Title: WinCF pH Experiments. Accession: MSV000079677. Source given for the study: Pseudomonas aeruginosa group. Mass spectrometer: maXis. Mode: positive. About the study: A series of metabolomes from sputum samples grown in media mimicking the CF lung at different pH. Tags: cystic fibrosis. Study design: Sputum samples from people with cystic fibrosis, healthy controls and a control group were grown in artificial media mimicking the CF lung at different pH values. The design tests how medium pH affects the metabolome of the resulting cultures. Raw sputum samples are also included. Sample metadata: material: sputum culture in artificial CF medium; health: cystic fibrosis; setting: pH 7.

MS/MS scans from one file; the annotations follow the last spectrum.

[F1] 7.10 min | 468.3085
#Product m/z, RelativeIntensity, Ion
93.0685, 9, 
95.0826, 12, 
97.0629, 9, 
131.0320, 9, 
133.0352, 8, 
140.0590, 8, 
148.1162, 8, 
155.0072, 8, 
166.0753, 8, 
216.0614, 9, 
254.2459, 9, C16H32NO+
296.2938, 11, C19H38NO+ (C3H9O6P lost)
296.3246, 9, 
325.1743, 8, 
327.2888, 100, C20H39O3+ (C2H8NO4P lost)
327.3310, 12, 
330.2951, 8, 
339.2163, 8, 
374.1036, 8, 
406.3149, 8, 
409.8204, 10, 
466.5391, 10, 
[F2] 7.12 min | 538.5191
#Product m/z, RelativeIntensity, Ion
82.0624, 6, 
102.0492, 5, 
107.0819, 5, 
121.0998, 6, 
135.1163, 5, C10H15+
149.1237, 6, 
167.0890, 5, 
184.0724, 5, 
207.8518, 6, 
232.9193, 5, 
237.1430, 5, 
242.2950, 5, 
245.1563, 7, 
253.2687, 7, 
256.2656, 6, 
263.1987, 15, C17H27O2+
264.2680, 100, C18H34N+
265.2730, 18, 
282.2780, 26, C18H36NO+
293.2102, 7, 
301.1415, 8, 
536.5704, 9, 
[F3] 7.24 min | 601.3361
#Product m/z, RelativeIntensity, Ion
97.1005, 4, C7H13+
98.9816, 7, 
109.0964, 4, 
137.1313, 6, C10H17+
155.0102, 16, C3H8O5P+
173.0187, 5, 
261.0372, 6, C6H14O9P+
301.1408, 6, C11H26O7P+
321.2393, 5, 
335.0795, 5, 
341.3051, 100, C21H41O3+
342.3112, 31, 
343.3163, 4, 
421.2714, 6, C21H42O6P+ (C6H12O6 lost)
429.3237, 4, 
[F4] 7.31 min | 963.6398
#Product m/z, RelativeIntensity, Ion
198.0569, 6, 
204.0874, 5, C8H14NO5+
296.2953, 6, C19H38NO+
310.2696, 5, 
311.3069, 6, C19H39N2O+
341.1565, 6, 
341.3056, 67, 
341.3607, 5, 
342.3087, 23, 
343.3109, 9, 
421.2640, 7, 
422.2712, 9, 
461.2647, 8, 
464.3192, 9, 
465.3214, 9, 
482.3264, 100, 
483.3267, 27, 
484.3273, 8, 
524.3666, 6, 
539.2596, 5, 
546.3643, 6, 
623.3245, 6, 
[F5] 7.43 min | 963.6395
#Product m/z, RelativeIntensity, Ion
341.3052, 21, C21H41O3+
342.3071, 6, 
464.3138, 19, 
465.3177, 9, 
482.3250, 100, 
483.3275, 32, 
484.3299, 7, 
[F6] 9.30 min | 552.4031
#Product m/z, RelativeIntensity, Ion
95.0817, 11, 
135.1164, 10, C10H15+
144.0778, 22, 
159.0606, 10, 
173.0174, 9, 
173.1534, 15, C10H21O2+
192.0689, 10, 
195.0974, 13, 
219.1851, 9, 
270.2819, 15, 
282.2772, 10, C18H36NO+
377.4162, 11, C27H53+ (CH6NO7P lost)
378.3963, 11, 
380.3870, 13, C25H50NO+ (C3H9O6P lost)
381.3912, 17, 
411.3831, 100, C26H51O3+ (C2H8NO4P lost)
412.2963, 9, 
412.3872, 47, 
510.5803, 11, 
511.0655, 14, 
550.6258, 28, 
550.6991, 9, 
[F7] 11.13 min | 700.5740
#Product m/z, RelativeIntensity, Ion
109.0993, 8, 
184.0732, 59, 
210.0533, 8, 
252.2678, 19, C17H34N+
264.2690, 100, C18H34N+
264.7204, 8, 
265.2747, 24, 
266.2807, 9, 
267.2885, 8, 
282.2786, 23, C18H36NO+
283.2795, 10, 
296.3644, 9, 
337.2881, 13, C25H37+
339.2950, 9, 
359.1289, 9, 
501.5123, 9, 
502.5005, 22, C34H64NO+ (C6H14O7 lost)
520.5121, 10, 
522.5120, 8, 
605.5493, 18, C39H73O4+ (CH5NO4 lost)
606.5674, 13, 
683.6365, 10, 
[F8] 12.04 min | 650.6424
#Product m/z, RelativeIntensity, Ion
109.1008, 12, C8H13+
121.0711, 14, 
125.0913, 13, 
132.0986, 14, 
203.1750, 13, 
239.2501, 13, 
264.2684, 100, C18H34N+
265.2698, 41, 
282.2780, 32, C18H36NO+
439.1962, 14, 
495.2701, 65, 
496.2695, 27, 
509.4542, 17, 
551.3255, 40, 
552.3357, 15, 
588.5316, 20, 
607.3960, 22, 
608.3923, 14, 
647.4705, 19, 
648.6054, 14, 
648.6975, 13, 
648.7507, 13, 
[F9] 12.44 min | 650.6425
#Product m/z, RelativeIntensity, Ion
101.0693, 6, 
103.0514, 6, 
105.9594, 6, 
111.1137, 7, 
115.0816, 6, 
123.0057, 10, 
125.1358, 6, 
136.1600, 7, 
137.1313, 8, C10H17+
143.1292, 6, 
247.2517, 7, 
252.2646, 19, 
264.2679, 100, C18H34N+
265.2708, 32, 
282.0011, 7, 
282.2791, 26, C18H36NO+
282.3104, 8, 
616.5905, 9, 
632.6427, 7, 
647.5537, 7, 
648.6155, 16, 
648.7415, 8, 
[F10] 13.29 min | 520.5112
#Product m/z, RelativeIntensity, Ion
106.9442, 15, 
111.1140, 11, 
136.1141, 14, 
139.0238, 14, 
151.0633, 13, 
165.0244, 12, 
173.0225, 12, 
175.0680, 14, 
194.8974, 13, 
212.9525, 12, 
221.2262, 11, C16H29+
252.2676, 37, C17H34N+
252.8728, 12, 
264.0864, 12, 
264.2680, 100, C18H34N+
265.2709, 20, 
272.9920, 13, 
282.2812, 16, 
312.1529, 11, 
370.1931, 12, 
502.8032, 12, 
520.5062, 12, C34H66NO2+ precursor

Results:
F1 (468.3085): Fragments are those of a lysophosphatidylethanolamine. Mass fits LPE 17:0, C22H46NO7P, as [M+H]+.
F2 (538.5191): Cer 18:1;O2/16:0, C34H67NO3, [M+H]+; ceramide by its class-specific fragments.
F3 (601.3361): Lipid LPI 18:0 (C27H53O12P, [M+H]+); chains and positions are not fixed.
F4 (963.6398): The ion is C46H97N2O14P2+. Likely class: Glycerophospholipids.
F5 (963.6395): The ion is C46H97N2O14P2+.
F6 (552.4031): Level 3: LPE 23:0 | C28H58NO7P | [M+H]+.
F7 (700.5740): Lipid: HexCer 18:1;O2/16:0 (C40H77NO8, [M+H]+).
F8 (650.6424): Head-group and chain ions give ceramide: Cer 18:1;O2/24:0, C42H83NO3, [M+H]+.
F9 (650.6425): Fragments are those of a ceramide. Mass fits Cer 18:1;O2/24:0, C42H83NO3, as [M+H]+. Double-bond positions are not determined.
F10 (520.5112): Head-group and chain ions give ceramide: Cer 18:1;O2/16:0, C34H67NO3, [M+H-H2O]+. Double-bond positions are not determined.
